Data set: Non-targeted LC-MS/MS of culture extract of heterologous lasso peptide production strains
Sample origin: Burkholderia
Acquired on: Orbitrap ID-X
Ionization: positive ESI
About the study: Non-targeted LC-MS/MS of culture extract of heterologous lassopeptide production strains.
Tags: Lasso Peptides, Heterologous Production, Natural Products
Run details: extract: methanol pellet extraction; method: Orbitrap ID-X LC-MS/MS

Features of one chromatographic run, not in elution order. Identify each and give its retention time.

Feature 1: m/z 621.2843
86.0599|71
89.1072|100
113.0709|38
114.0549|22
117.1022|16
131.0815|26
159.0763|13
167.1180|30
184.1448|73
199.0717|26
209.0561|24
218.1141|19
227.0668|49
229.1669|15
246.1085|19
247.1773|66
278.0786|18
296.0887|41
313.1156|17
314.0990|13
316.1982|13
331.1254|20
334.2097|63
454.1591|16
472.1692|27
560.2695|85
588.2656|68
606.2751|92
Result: C23H41N8O12+; most likely C23H40N8O12 as [M+H]+. No structure assigned. RT 65 s.
Peak formulas, by exact mass: m/z 86.0599 C4H8NO+; m/z 89.1072 C4H13N2+; m/z 113.0709 C5H9N2O+; m/z 114.0549 C5H8NO2+; m/z 117.1022 C5H13N2O+; m/z 131.0815 C5H11N2O2+; m/z 159.0763 C6H11N2O3+; m/z 167.1180 C9H15N2O+; m/z 184.1448 C9H18N3O+; m/z 278.0786 C13H8N7O+; m/z 313.1156 C13H13N8O2+; m/z 316.1982 C13H26N5O4+; m/z 560.2695 C22H38N7O10+ (CH3NO2 lost)

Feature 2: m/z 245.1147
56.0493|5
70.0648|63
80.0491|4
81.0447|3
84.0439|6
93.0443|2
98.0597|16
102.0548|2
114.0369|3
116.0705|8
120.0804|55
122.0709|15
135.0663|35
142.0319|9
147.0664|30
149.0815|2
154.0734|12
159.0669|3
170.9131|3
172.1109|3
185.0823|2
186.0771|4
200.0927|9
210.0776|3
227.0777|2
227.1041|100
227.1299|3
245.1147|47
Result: Tentative composition C11H13N6O+. RT 67 s.
Peak formulas, by exact mass: m/z 56.0493 C3H6N+; m/z 70.0648 C4H8N+; m/z 80.0491 C5H6N+; m/z 84.0439 C4H6NO+; m/z 98.0597 C5H8NO+; m/z 120.0804 C8H10N+; m/z 122.0709 C6H8N3+; m/z 135.0663 C6H7N4+; m/z 147.0664 C7H7N4+ (C4H6N2O lost); m/z 200.0927 C10H10N5+ (CH3NO lost); m/z 227.1041 C11H11N6+ (H2O lost); m/z 245.1147 C11H13N6O+ precursor

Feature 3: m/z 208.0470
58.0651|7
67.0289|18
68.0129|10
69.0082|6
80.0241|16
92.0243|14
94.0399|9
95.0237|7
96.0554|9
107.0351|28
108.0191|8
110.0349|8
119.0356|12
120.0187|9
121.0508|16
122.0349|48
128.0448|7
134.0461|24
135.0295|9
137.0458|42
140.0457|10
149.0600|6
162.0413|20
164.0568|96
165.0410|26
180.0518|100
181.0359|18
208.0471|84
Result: C7H6N5O3+; most likely C7H5N5O3 as [M+H]+. No structure assigned. RT 71 s.
Candidates for C7H5N5O3 [M+H]+, with the chance of each: Pterin-6-carboxylic acid, N=c1nc(O)c2nc(C(=O)O)cnc2[nH]1: 23%; something else: 77%
Peak formulas, by exact mass: m/z 67.0289 C3H3N2+; m/z 68.0129 C3H2NO+; m/z 69.0082 C2HN2O+; m/z 80.0241 C3H2N3+; m/z 92.0243 C4H2N3+; m/z 94.0399 C4H4N3+; m/z 95.0237 C4H3N2O+; m/z 96.0554 C4H6N3+; m/z 107.0351 C4H3N4+; m/z 108.0191 C4H2N3O+; m/z 110.0349 C4H4N3O+ (C3H2N2O2 lost); m/z 119.0356 C5H3N4+ (C2H3NO3 lost); m/z 121.0508 C5H5N4+ (C2HNO3 lost); m/z 122.0349 C5H4N3O+ (C2H2N2O2 lost); m/z 134.0461 C5H4N5+ (C2H2O3 lost); m/z 135.0295 C5H3N4O+ (C2H3NO2 lost); m/z 137.0458 C5H5N4O+ (C2HNO2 lost); m/z 140.0457 C5H6N3O2+ (C2N2O lost); m/z 162.0413 C6H4N5O+ (CH2O2 lost); m/z 164.0568 C6H6N5O+ (CO2 lost); m/z 165.0410 C6H5N4O2+ (HNCO lost); m/z 180.0518 C6H6N5O2+ (CO lost); m/z 181.0359 C6H5N4O3+ (HCN lost); m/z 208.0471 C7H6N5O3+ precursor

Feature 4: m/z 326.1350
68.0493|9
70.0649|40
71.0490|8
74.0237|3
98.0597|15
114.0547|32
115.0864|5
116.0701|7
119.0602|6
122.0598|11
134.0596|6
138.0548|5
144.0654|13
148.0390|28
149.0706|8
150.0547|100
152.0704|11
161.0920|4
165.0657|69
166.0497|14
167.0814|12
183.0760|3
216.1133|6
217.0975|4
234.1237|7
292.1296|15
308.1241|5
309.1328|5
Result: C14H20N3O6+; most likely C14H19N3O6 as [M+H]+. No structure assigned. RT 100 s.
Peak formulas, by exact mass: m/z 68.0493 C4H6N+; m/z 70.0649 C4H8N+; m/z 71.0490 C4H7O+; m/z 98.0597 C5H8NO+; m/z 114.0547 C5H8NO2+; m/z 115.0864 C5H11N2O+; m/z 116.0701 C5H10NO2+; m/z 119.0602 C7H7N2+; m/z 122.0598 C7H8NO+; m/z 134.0596 C8H8NO+; m/z 138.0548 C7H8NO2+; m/z 144.0654 C6H10NO3+; m/z 148.0390 C8H6NO2+; m/z 149.0706 C8H9N2O+; m/z 150.0547 C8H8NO2+; m/z 152.0704 C8H10NO2+; m/z 165.0657 C8H9N2O2+; m/z 166.0497 C8H8NO3+; m/z 167.0814 C8H11N2O2+; m/z 216.1133 C12H14N3O+; m/z 234.1237 C12H16N3O2+ (C2H4O4 lost); m/z 308.1241 C14H18N3O5+ (H2O lost)

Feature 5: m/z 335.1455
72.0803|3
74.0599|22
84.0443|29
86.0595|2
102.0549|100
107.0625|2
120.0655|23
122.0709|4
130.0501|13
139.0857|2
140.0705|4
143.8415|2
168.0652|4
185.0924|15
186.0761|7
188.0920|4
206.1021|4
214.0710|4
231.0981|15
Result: C13H23N2O8+; most likely C13H22N2O8 as [M+H]+. No structure assigned. Likely class: Carboxylic acids and derivatives. RT 89 s.
Peak formulas, by exact mass: m/z 74.0599 C3H8NO+; m/z 84.0443 C4H6NO+; m/z 102.0549 C4H8NO2+; m/z 120.0655 C4H10NO3+; m/z 130.0501 C5H8NO3+; m/z 140.0705 C7H10NO2+; m/z 168.0652 C8H10NO3+; m/z 185.0924 C8H13N2O3+; m/z 186.0761 C8H12NO4+; m/z 188.0920 C8H14NO4+; m/z 231.0981 C9H15N2O5+

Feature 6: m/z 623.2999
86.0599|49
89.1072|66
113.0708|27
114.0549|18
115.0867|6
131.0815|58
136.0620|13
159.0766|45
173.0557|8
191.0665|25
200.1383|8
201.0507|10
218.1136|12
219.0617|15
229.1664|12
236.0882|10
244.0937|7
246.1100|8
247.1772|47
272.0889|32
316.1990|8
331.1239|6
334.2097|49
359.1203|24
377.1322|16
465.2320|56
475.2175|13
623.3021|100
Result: C23H43N8O12+; most likely C23H42N8O12 as [M+H]+. No structure assigned. RT 50 s.
Candidates for C23H42N8O12 [M+H]+, with the chance of each: Malleobactin X, NCCCCNC(=O)C(CCCN(O)C=O)NC(=O)C(CO)NC(=O)C(NC(=O)C(N)CCCN(O)C=O)C(O)C(=O)O: 18%; Malleobactin B, NCCCCNC(=O)C(CCCN(O)C=O)NC(=O)C(CO)NC(=O)C(NC(=O)C(CCCNO)NC=O)C(O)C(=O)O: 15%; something else: 67%
Peak formulas, by exact mass: m/z 86.0599 C4H8NO+; m/z 89.1072 C4H13N2+; m/z 113.0708 C5H9N2O+; m/z 114.0549 C5H8NO2+; m/z 115.0867 C5H11N2O+; m/z 131.0815 C5H11N2O2+; m/z 136.0620 C5H6N5+; m/z 159.0766 C6H11N2O3+; m/z 173.0557 C6H9N2O4+; m/z 200.1383 C9H18N3O2+; m/z 201.0507 C7H9N2O5+; m/z 218.1136 C8H16N3O4+; m/z 229.1664 C10H21N4O2+; m/z 244.0937 C10H10N7O+; m/z 246.1100 C10H12N7O+; m/z 247.1772 C10H23N4O3+; m/z 272.0889 C11H10N7O2+; m/z 359.1203 C13H19N4O8+; m/z 377.1322 C15H23NO10+•; m/z 623.3021 C23H43N8O12+ precursor

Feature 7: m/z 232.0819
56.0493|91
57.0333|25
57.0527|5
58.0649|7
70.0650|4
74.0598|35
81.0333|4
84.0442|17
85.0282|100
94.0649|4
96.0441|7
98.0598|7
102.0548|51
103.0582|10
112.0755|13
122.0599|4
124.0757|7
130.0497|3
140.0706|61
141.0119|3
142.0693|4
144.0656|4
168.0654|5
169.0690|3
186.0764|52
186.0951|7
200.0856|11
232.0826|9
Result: The ion is C9H14NO6+. Likely class: Carboxylic acids and derivatives. RT 53 s.
Peak formulas, by exact mass: m/z 56.0493 C3H6N+; m/z 57.0333 C3H5O+; m/z 58.0649 C3H8N+; m/z 74.0598 C3H8NO+; m/z 81.0333 C5H5O+; m/z 84.0442 C4H6NO+; m/z 85.0282 C4H5O2+; m/z 96.0441 C5H6NO+; m/z 98.0598 C5H8NO+; m/z 102.0548 C4H8NO2+; m/z 112.0755 C6H10NO+; m/z 124.0757 C7H10NO+; m/z 140.0706 C7H10NO2+ (C2H4O4 lost); m/z 144.0656 C6H10NO3+ (C3H4O3 lost); m/z 168.0654 C8H10NO3+ (CH2O2 + H2O lost); m/z 186.0764 C8H12NO4+ (CH2O2 lost); m/z 232.0826 C9H14NO6+ precursor

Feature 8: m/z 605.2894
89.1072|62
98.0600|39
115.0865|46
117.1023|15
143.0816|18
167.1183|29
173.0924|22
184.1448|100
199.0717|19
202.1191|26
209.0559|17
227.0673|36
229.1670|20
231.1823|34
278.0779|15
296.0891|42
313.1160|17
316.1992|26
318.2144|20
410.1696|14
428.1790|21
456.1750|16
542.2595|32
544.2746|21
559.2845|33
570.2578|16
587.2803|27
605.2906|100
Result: The ion is C23H41N8O11+. This ion alone may not settle the call. RT 53 s.
Peak formulas, by exact mass: m/z 89.1072 C4H13N2+; m/z 98.0600 C5H8NO+; m/z 115.0865 C5H11N2O+; m/z 117.1023 C5H13N2O+; m/z 143.0816 C6H11N2O2+; m/z 167.1183 C9H15N2O+; m/z 173.0924 C7H13N2O3+; m/z 184.1448 C9H18N3O+; m/z 202.1191 C8H16N3O3+; m/z 227.0673 C10H7N6O+; m/z 296.0891 C13H10N7O2+; m/z 313.1160 C13H13N8O2+; m/z 559.2845 C22H39N8O9+ (CH2O2 lost); m/z 587.2803 C23H39N8O10+ (H2O lost); m/z 605.2906 C23H41N8O11+ precursor

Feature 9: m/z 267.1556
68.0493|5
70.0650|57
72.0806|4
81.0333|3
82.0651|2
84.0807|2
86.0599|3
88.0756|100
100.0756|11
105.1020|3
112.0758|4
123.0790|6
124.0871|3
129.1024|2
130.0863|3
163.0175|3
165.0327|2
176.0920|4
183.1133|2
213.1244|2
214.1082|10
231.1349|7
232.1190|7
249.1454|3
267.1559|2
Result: C10H23N2O6+; most likely C10H22N2O6 as [M+H]+. No structure assigned. Likely class: Organooxygen compounds. RT 42 s.
Peak formulas, by exact mass: m/z 68.0493 C4H6N+; m/z 70.0650 C4H8N+; m/z 88.0756 C4H10NO+; m/z 100.0756 C5H10NO+; m/z 176.0920 C7H14NO4+ (C3H9NO2 lost); m/z 214.1082 C10H16NO4+ (2 H2O + NH3 lost); m/z 267.1559 C10H23N2O6+ precursor

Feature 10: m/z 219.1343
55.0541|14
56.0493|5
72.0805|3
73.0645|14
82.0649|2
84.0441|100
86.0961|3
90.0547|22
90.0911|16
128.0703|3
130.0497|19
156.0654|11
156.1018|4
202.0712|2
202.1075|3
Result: The ion is C9H19N2O4+. Likely class: Carboxylic acids and derivatives. RT 66 s.
Peak formulas, by exact mass: m/z 55.0541 C4H7+; m/z 56.0493 C3H6N+; m/z 73.0645 C4H9O+; m/z 84.0441 C4H6NO+; m/z 90.0547 C3H8NO2+; m/z 90.0911 C4H12NO+; m/z 130.0497 C5H8NO3+ (C4H11NO lost); m/z 156.0654 C7H10NO3+ (C2H9NO lost)

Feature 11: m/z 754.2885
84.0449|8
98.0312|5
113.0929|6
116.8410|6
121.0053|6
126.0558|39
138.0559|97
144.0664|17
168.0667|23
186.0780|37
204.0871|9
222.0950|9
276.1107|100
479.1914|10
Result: The ion is C30H48N3O19+. This ion alone may not settle the call. RT 83 s.
Peak formulas, by exact mass: m/z 84.0449 C4H6NO+; m/z 126.0558 C6H8NO2+; m/z 186.0780 C11H10N2O+•; m/z 204.0871 C8H14NO5+; m/z 276.1107 C14H16N2O4+•; m/z 479.1914 C24H31O10+

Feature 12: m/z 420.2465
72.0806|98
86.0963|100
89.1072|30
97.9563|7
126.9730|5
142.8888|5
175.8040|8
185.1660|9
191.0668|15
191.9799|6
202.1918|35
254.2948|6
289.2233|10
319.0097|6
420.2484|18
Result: C17H34N5O7+; most likely C17H33N5O7 as [M+H]+. No structure assigned. Likely class: Carboxylic acids and derivatives. RT 92 s.
Peak formulas, by exact mass: m/z 72.0806 C4H10N+; m/z 86.0963 C5H12N+; m/z 89.1072 C4H13N2+; m/z 191.0668 C6H11N2O5+; m/z 202.1918 C10H24N3O+; m/z 289.2233 C13H29N4O3+; m/z 420.2484 C17H34N5O7+ precursor

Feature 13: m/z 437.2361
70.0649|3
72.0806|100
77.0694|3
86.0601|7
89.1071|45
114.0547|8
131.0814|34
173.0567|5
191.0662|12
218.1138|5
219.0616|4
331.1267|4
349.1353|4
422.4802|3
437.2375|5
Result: C16H33N6O8+; most likely C16H32N6O8 as [M+H]+. No structure assigned. RT 43 s.
Peak formulas, by exact mass: m/z 72.0806 C4H10N+; m/z 86.0601 C4H8NO+; m/z 89.1071 C4H13N2+; m/z 114.0547 C5H8NO2+; m/z 131.0814 C5H11N2O2+; m/z 173.0567 C7H5N6+; m/z 191.0662 C6H11N2O5+; m/z 218.1138 C8H16N3O4+; m/z 349.1353 C12H21N4O8+ (C4H12N2 lost); m/z 437.2375 C16H33N6O8+ precursor

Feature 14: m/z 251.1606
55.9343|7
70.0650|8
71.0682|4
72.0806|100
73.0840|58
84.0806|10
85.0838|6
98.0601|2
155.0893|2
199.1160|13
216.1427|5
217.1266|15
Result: The ion is C10H23N2O5+. This ion alone may not settle the call. RT 42 s.
Peak formulas, by exact mass: m/z 70.0650 C4H8N+; m/z 72.0806 C4H10N+; m/z 84.0806 C5H10N+

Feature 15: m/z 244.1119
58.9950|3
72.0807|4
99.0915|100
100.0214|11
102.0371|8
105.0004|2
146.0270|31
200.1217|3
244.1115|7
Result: Tentative composition C10H18N3O2S+. RT 101 s.
Peak formulas, by exact mass: m/z 72.0807 C4H10N+; m/z 99.0915 C5H11N2+; m/z 100.0214 C4H6NS+; m/z 102.0371 C4H8NS+; m/z 146.0270 C5H8NO2S+ (C5H10N2 lost); m/z 244.1115 C10H18N3O2S+ precursor

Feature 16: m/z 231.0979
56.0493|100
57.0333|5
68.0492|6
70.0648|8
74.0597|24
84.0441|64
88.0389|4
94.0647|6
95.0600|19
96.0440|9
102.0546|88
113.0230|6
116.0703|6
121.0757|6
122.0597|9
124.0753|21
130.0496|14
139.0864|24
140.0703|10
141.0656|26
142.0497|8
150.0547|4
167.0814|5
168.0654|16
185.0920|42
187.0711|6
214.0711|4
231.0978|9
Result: The ion is C9H15N2O5+. RT 53 s.
Peak formulas, by exact mass: m/z 56.0493 C3H6N+; m/z 57.0333 C3H5O+; m/z 68.0492 C4H6N+; m/z 70.0648 C4H8N+; m/z 74.0597 C3H8NO+; m/z 84.0441 C4H6NO+; m/z 94.0647 C6H8N+; m/z 95.0600 C5H7N2+; m/z 96.0440 C5H6NO+; m/z 102.0546 C4H8NO2+; m/z 113.0230 C5H5O3+; m/z 116.0703 C5H10NO2+; m/z 121.0757 C7H9N2+; m/z 122.0597 C7H8NO+; m/z 124.0753 C7H10NO+; m/z 130.0496 C5H8NO3+; m/z 139.0864 C7H11N2O+ (C2H4O4 lost); m/z 140.0703 C7H10NO2+ (C2H5NO3 lost); m/z 141.0656 C6H9N2O2+ (C3H6O3 lost); m/z 142.0497 C6H8NO3+ (C3H7NO2 lost); m/z 167.0814 C8H11N2O2+ (CH2O2 + H2O lost); m/z 168.0654 C8H10NO3+ (CH5NO2 lost); m/z 185.0920 C8H13N2O3+ (CH2O2 lost); m/z 187.0711 C7H11N2O4+ (C2H4O lost); m/z 231.0978 C9H15N2O5+ precursor

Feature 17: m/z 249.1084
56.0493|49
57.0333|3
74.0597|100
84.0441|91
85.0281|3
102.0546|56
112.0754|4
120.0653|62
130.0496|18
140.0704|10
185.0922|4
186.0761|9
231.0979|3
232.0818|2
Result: The ion is C9H17N2O6+. Likely class: Carboxylic acids and derivatives. RT 52 s.
Peak formulas, by exact mass: m/z 56.0493 C3H6N+; m/z 74.0597 C3H8NO+; m/z 84.0441 C4H6NO+; m/z 102.0546 C4H8NO2+; m/z 120.0653 C4H10NO3+; m/z 130.0496 C5H8NO3+; m/z 140.0704 C7H10NO2+; m/z 185.0922 C8H13N2O3+ (CH2O2 + H2O lost); m/z 186.0761 C8H12NO4+ (CH5NO2 lost)

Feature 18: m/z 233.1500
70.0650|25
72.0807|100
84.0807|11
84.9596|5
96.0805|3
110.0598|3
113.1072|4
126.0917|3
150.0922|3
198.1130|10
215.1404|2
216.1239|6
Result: The ion is C10H21N2O4+. RT 42 s.
Candidates for C10H22N2O5 [M+H-H2O]+, with the chance of each: NCCCCNC1C(O)OC(CO)C(O)C1O (in silico): 9%; NCCCCNCC(=O)C(O)C(O)C(O)CO (in silico): 4%; something else: 87%
Peak formulas, by exact mass: m/z 70.0650 C4H8N+; m/z 72.0807 C4H10N+; m/z 84.0807 C5H10N+; m/z 198.1130 C10H16NO3+ (H2O + NH3 lost)
